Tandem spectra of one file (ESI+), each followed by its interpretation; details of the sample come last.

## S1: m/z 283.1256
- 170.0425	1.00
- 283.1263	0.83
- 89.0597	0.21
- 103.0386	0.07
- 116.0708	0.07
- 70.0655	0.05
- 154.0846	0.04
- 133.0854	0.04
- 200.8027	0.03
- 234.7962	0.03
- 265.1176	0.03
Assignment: Likely formula C11H20N2O5 ([M+Na]+, ion C11H20N2NaO5+). Likely class: Carboxylic acids and derivatives. (p = 0.96). Observed at 1.8 min.
Chance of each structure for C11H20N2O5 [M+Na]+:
  Isoleucylglutamate, CCC(C)C(N)C(=O)NC(CCC(=O)O)C(=O)O 0.07
  Leu-Glu, CC(C)CC(N)C(=O)NC(CCC(=O)O)C(=O)O 0.05
  none of these 0.88
Fragment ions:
  m/z 70.0655 C4H8N+
  m/z 89.0597 C4H9O2+ loss of C7H11N2NaO3
  m/z 103.0386 C4H7O3+ loss of C7H13N2NaO2
  m/z 116.0708 C5H10NO2+ loss of C6H10NNaO3
  m/z 154.0846 C6H13NNaO2+ loss of C5H7NO3
  m/z 170.0425 C5H9NNaO4+ loss of C6H11NO
  m/z 283.1263 C11H20N2NaO5+ precursor

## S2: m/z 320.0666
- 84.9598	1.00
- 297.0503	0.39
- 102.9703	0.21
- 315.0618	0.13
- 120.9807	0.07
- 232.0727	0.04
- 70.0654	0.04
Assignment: Not annotated. Observed at 1.9 min.

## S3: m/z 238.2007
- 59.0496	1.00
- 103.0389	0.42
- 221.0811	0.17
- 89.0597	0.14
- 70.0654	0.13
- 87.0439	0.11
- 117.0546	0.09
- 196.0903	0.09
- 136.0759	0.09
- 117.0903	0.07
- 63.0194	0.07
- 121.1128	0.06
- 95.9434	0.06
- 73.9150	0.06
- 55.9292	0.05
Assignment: Likely formula C11H24O4 ([M+NH4]+, ion C11H28NO4+). Likely class: Organooxygen compounds. (p = 0.91). Observed at 1.9 min.
Fragment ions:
  m/z 59.0496 C3H7O+ loss of C8H21NO3
  m/z 87.0439 C4H7O2+ loss of C7H21NO2
  m/z 89.0597 C4H9O2+ loss of C7H19NO2
  m/z 103.0389 C4H7O3+ loss of C7H21NO
  m/z 117.0546 C5H9O3+ loss of C6H19NO
  m/z 117.0903 C6H13O2+ loss of C5H15NO2

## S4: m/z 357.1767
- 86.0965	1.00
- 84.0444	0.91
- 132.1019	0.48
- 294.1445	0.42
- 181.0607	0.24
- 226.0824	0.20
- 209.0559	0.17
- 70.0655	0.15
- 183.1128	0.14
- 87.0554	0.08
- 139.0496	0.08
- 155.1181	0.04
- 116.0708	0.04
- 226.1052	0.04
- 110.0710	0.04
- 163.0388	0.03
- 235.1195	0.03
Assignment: Likely formula C15H24N4O6 ([M+H]+, ion C15H25N4O6+). (p = 0.99). Observed at 1.9 min.
Fragment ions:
  m/z 70.0655 C4H8N+
  m/z 84.0444 C4H6NO+
  m/z 86.0965 C5H12N+
  m/z 87.0554 C3H7N2O+
  m/z 132.1019 C6H14NO2+
  m/z 139.0496 C6H7N2O2+
  m/z 155.1181 C8H15N2O+
  m/z 181.0607 C8H9N2O3+ loss of C7H16N2O3
  m/z 183.1128 C9H15N2O2+ loss of C6H10N2O4
  m/z 209.0559 C9H9N2O4+ loss of C6H16N2O2
  m/z 226.0824 C9H12N3O4+ loss of C6H13NO2
  m/z 294.1445 C14H20N3O4+ loss of CH5NO2

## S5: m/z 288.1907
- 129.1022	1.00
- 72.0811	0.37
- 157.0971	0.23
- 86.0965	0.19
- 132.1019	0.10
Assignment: Likely formula C13H25N3O4 ([M+H]+, ion C13H26N3O4+). Likely class: Carboxylic acids and derivatives. (p = 1.00). Observed at 1.9 min.
Chance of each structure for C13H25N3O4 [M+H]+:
  Gly-Val-Leu, CC(C)CC(NC(=O)C(NC(=O)CN)C(C)C)C(=O)O 0.32
  Gly-Val-Ile, CCC(C)C(NC(=O)C(NC(=O)CN)C(C)C)C(=O)O 0.07
  none of these 0.61
Fragment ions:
  m/z 72.0811 C4H10N+
  m/z 86.0965 C5H12N+
  m/z 129.1022 C6H13N2O+ loss of C7H13NO3
  m/z 132.1019 C6H14NO2+ loss of C7H12N2O2
  m/z 157.0971 C7H13N2O2+ loss of C6H13NO2

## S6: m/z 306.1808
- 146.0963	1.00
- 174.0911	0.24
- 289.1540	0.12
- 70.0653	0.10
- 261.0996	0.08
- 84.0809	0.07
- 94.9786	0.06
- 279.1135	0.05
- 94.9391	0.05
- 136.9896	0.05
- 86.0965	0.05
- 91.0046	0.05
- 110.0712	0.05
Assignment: Ion formula C16H24N3O3+; adduct and structure open. (p = 0.95). Observed at 2.0 min.
Fragment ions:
  m/z 70.0653 C4H8N+
  m/z 84.0809 C5H10N+
  m/z 86.0965 C5H12N+
  m/z 110.0712 C5H8N3+ loss of C11H16O3
  m/z 146.0963 C10H12N+ loss of C6H12N2O3
  m/z 174.0911 C11H12NO+ loss of C5H12N2O2
  m/z 289.1540 C16H21N2O3+ loss of NH3

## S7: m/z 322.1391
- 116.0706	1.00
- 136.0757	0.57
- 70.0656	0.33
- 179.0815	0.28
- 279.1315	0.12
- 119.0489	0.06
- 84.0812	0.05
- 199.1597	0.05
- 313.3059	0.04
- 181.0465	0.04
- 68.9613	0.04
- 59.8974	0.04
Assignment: Likely formula C15H19N3O5 ([M+H]+, ion C15H20N3O5+). Likely class: Carboxylic acids and derivatives. (p = 0.99). Observed at 2.0 min.
Chance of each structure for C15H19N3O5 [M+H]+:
  NC(=O)NC(Cc1ccc(O)cc1)C(=O)N1CCCC1C(=O)O (in silico) 0.24
  none of these 0.76
Fragment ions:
  m/z 70.0656 C4H8N+
  m/z 84.0812 C5H10N+
  m/z 116.0706 C5H10NO2+
  m/z 119.0489 C8H7O+
  m/z 136.0757 C8H10NO+ loss of C7H10N2O4
  m/z 179.0815 C9H11N2O2+ loss of C6H9NO3

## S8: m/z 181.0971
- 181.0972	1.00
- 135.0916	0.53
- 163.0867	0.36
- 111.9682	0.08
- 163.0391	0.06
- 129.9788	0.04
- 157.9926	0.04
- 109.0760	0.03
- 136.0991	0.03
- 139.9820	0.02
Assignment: Ion formula C9H13N2O2+; adduct and structure open. (p = 1.00). Observed at 2.0 min.
Fragment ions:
  m/z 109.0760 C6H9N2+ loss of C3H4O2
  m/z 135.0916 C8H11N2+ loss of CH2O2
  m/z 163.0867 C9H11N2O+ loss of H2O
  m/z 181.0972 C9H13N2O2+ precursor

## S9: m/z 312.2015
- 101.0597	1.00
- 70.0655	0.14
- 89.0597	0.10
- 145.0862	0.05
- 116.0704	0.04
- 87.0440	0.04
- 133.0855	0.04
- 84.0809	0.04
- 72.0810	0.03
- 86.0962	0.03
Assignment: Likely formula C13H26O7 ([M+NH4]+, ion C13H30NO7+). (p = 0.94). Observed at 2.1 min.
Chance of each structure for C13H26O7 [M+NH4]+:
  CCOC(=O)CCOCCOCCOCCOCCO 0.15
  CCC(=O)OCCOCCOCCOCCOCCO (in silico) 0.13
  none of these 0.72
Fragment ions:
  m/z 89.0597 C4H9O2+
  m/z 101.0597 C5H9O2+
  m/z 145.0862 C7H13O3+ loss of C6H17NO4

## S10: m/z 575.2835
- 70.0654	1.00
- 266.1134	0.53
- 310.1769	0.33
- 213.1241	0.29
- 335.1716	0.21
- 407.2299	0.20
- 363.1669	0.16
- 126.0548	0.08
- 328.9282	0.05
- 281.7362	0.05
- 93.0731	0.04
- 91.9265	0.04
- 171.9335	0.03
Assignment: Likely formula C27H38N6O8 ([M+H]+, ion C27H39N6O8+). (p = 0.98). Observed at 2.1 min.
Chance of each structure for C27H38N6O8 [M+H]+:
  O=C1CCC(C(=O)NCC(=O)N2CCCC2C(=O)N2CCCC2C(=O)N2CCCC2C(=O)N2CCCC2C(=O)O)N1 (in silico) 0.19
  none of these 0.81
Fragment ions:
  m/z 70.0654 C4H8N+
  m/z 126.0548 C6H8NO2+
  m/z 213.1241 C10H17N2O3+
  m/z 266.1134 C12H16N3O4+
  m/z 310.1769 C15H24N3O4+
  m/z 363.1669 C17H23N4O5+
  m/z 407.2299 C20H31N4O5+ loss of C7H8N2O3

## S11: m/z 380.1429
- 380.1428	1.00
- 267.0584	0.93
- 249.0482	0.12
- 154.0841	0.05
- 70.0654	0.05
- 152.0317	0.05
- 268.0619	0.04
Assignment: Likely formula C15H23N3O7 ([M+Na]+, ion C15H23N3NaO7+). (p = 0.98). Observed at 2.1 min.
Chance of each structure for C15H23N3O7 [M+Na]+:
  CCC(C)C(NC(=O)C(CC(=O)O)NC(=O)C1CCC(=O)N1)C(=O)O (in silico) 0.10
  CC(C)CC(NC(=O)C(CC(=O)O)NC(=O)C1CCC(=O)N1)C(=O)O (in silico) 0.08
  none of these 0.82
Fragment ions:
  m/z 70.0654 C4H8N+
  m/z 152.0317 C5H7NNaO3+
  m/z 154.0841 C6H13NNaO2+
  m/z 249.0482 C9H10N2NaO5+ loss of C6H13NO2
  m/z 267.0584 C9H12N2NaO6+ loss of C6H11NO
  m/z 380.1428 C15H23N3NaO7+ precursor

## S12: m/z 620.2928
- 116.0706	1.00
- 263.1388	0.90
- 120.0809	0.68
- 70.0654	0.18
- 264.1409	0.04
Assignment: Ion formula C29H42N5O10+; adduct and structure open. (p = 0.92). Observed at 2.1 min.
Fragment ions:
  m/z 70.0654 C4H8N+
  m/z 116.0706 C5H10NO2+
  m/z 120.0809 C8H10N+
  m/z 263.1388 C14H19N2O3+

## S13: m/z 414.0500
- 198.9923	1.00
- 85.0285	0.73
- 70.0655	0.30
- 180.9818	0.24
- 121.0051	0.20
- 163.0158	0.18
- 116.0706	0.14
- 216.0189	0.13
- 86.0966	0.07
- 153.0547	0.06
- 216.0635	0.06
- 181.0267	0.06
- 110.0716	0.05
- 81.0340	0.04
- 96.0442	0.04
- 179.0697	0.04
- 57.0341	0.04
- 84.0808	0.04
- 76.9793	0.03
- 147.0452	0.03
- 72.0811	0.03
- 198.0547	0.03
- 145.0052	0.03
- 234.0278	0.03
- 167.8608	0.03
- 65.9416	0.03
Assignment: Ion formula C12H23Cl3NO8+; adduct and structure open. Likely class: Organooxygen compounds. (p = 0.97). Observed at 2.2 min.
Fragment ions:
  m/z 81.0340 C5H5O+
  m/z 85.0285 C4H5O2+
  m/z 121.0051 C4H6ClO2+
  m/z 153.0547 C8H9O3+
  m/z 163.0158 C6H8ClO3+
  m/z 179.0697 C10H11O3+
  m/z 180.9818 C6H7Cl2O2+
  m/z 181.0267 C6H10ClO4+
  m/z 198.9923 C6H9Cl2O3+
  m/z 216.0189 C6H12Cl2NO3+ loss of C6H11ClO5
  m/z 216.0635 C6H15ClNO5+ loss of C6H8Cl2O3

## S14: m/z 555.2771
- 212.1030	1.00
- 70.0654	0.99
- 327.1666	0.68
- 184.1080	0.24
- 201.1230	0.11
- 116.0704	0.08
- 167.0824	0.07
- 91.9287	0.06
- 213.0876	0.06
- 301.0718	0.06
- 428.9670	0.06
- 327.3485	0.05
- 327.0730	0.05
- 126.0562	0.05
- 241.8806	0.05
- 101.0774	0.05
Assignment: Likely formula C24H38N6O9 ([M+H]+, ion C24H39N6O9+). Likely class: Polypeptides. (p = 0.97). Observed at 2.3 min.
Chance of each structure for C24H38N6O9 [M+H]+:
  CCC(C)C(NC(=O)C(N)CC(=O)O)C(=O)N1CCCC1C(=O)NC(CC(N)=O)C(=O)N1CCCC1C(=O)O (in silico) 0.19
  none of these 0.81
Fragment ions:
  m/z 70.0654 C4H8N+
  m/z 116.0704 C5H10NO2+
  m/z 167.0824 C8H11N2O2+
  m/z 184.1080 C8H14N3O2+
  m/z 201.1230 C9H17N2O3+
  m/z 212.1030 C9H14N3O3+

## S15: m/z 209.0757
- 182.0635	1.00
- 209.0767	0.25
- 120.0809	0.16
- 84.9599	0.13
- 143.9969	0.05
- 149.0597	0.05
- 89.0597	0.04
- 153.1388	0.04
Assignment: Unassigned. Observed at 2.3 min.

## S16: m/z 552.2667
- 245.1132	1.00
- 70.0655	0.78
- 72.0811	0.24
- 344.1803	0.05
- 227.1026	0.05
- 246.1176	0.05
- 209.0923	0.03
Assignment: Likely formula C25H37N5O9 ([M+H]+, ion C25H38N5O9+). (p = 0.94). Observed at 2.3 min.
Chance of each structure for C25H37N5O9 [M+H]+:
  CC(C)C(NC(=O)C1CCCN1C(=O)C1CCC(=O)N1)C(=O)N1CCCC1C(=O)NC(CCC(=O)O)C(=O)O (in silico) 0.10
  none of these 0.90
Fragment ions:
  m/z 70.0655 C4H8N+
  m/z 72.0811 C4H10N+
  m/z 227.1026 C10H15N2O4+
  m/z 245.1132 C10H17N2O5+
  m/z 344.1803 C15H26N3O6+

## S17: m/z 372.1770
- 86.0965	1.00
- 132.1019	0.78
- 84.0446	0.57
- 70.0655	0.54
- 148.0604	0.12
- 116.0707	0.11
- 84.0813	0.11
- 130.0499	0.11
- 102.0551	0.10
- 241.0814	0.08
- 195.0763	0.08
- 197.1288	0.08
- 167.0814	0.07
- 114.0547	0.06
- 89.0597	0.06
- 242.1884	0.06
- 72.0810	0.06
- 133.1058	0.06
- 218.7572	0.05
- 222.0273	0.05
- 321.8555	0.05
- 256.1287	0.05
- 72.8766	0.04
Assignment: Ion formula C16H26N3O7+; adduct and structure open. Likely class: Carboxylic acids and derivatives. (p = 1.00). Observed at 2.4 min.
Chance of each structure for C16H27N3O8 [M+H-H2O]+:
  Glu-Glu-Leu, CC(C)CC(NC(=O)C(CCC(=O)O)NC(=O)C(N)CCC(=O)O)C(=O)O 0.10
  Glu-Glu-Ile, CCC(C)C(NC(=O)C(CCC(=O)O)NC(=O)C(N)CCC(=O)O)C(=O)O 0.04
  none of these 0.86
Fragment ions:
  m/z 70.0655 C4H8N+
  m/z 72.0810 C4H10N+
  m/z 84.0446 C4H6NO+
  m/z 84.0813 C5H10N+
  m/z 86.0965 C5H12N+
  m/z 89.0597 C4H9O2+
  m/z 102.0551 C4H8NO2+
  m/z 114.0547 C5H8NO2+
  m/z 116.0707 C5H10NO2+
  m/z 130.0499 C5H8NO3+
  m/z 132.1019 C6H14NO2+
  m/z 148.0604 C5H10NO4+
  m/z 167.0814 C8H11N2O2+
  m/z 195.0763 C9H11N2O3+ loss of C7H15NO4
  m/z 197.1288 C10H17N2O2+ loss of C6H9NO5
  m/z 241.0814 C10H13N2O5+ loss of C6H13NO2
  m/z 256.1287 C11H18N3O4+ loss of C5H8O3

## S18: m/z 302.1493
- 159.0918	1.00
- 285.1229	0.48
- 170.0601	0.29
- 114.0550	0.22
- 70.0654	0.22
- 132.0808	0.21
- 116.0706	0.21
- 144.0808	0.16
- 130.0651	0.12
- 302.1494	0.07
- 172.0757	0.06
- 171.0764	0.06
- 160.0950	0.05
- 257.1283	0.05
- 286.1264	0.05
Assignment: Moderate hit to trp-pro, NC(Cc1c[nH]c2ccccc12)C(=O)N1CCCC1C(=O)O; C16H19N3O3 as [M+H]+. The formula is firmer than the structure. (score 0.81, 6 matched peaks). Observed at 2.5 min.
Fragment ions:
  m/z 132.0808 C9H10N+ loss of C7H10N2O3
  m/z 144.0808 C10H10N+ loss of C6H10N2O3
  m/z 159.0918 C10H11N2+ loss of C6H9NO3
  m/z 170.0601 C11H8NO+ loss of C5H12N2O2
  m/z 257.1283 C15H17N2O2+ loss of CH3NO
  m/z 285.1229 C16H17N2O3+ loss of NH3
  m/z 302.1494 C16H20N3O3+ precursor

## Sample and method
Sample origin: Homo sapiens
MS platform: Q Exactive
Preparation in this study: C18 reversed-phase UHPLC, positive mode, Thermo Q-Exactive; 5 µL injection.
Sample: method: C18 reversed-phase, positive mode, Q Exactive; time: 12:00
Project: SEED - - part 1 Jan 2018
